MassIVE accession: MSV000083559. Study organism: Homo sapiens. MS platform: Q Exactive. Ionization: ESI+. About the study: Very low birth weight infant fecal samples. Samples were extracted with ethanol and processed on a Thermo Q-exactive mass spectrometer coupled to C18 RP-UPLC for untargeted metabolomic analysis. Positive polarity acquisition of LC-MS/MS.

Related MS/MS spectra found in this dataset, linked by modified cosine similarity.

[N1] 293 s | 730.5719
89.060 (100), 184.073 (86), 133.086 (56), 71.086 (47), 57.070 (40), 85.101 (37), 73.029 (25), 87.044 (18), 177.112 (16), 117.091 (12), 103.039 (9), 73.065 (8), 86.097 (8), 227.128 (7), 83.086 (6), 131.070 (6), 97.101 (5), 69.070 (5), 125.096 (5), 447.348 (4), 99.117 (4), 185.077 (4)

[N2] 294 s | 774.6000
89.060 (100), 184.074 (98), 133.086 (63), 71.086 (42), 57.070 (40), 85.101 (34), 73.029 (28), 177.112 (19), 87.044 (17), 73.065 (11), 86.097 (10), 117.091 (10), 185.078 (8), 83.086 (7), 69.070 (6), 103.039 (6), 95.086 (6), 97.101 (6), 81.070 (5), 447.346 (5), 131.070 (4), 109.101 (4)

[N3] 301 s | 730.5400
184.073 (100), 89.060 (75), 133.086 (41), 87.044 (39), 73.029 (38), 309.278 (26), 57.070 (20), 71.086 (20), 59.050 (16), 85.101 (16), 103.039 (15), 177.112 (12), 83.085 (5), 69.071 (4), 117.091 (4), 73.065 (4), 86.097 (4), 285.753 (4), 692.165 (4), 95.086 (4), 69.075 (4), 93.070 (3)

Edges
N2 vs N1: delta m/z 44.028, +C2H4O
N2 vs N3: delta m/z 44.060, +C3H8

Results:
N2: PC 35:1, C43H84NO8P, [M+H]+; phosphatidylcholine by its class-specific fragments.
N1: Level 4: C41H81NO7P+.
N3: Lipid: PC 32:2 (C40H76NO8P, [M+H]+). Only the total of carbons and double bonds is known.
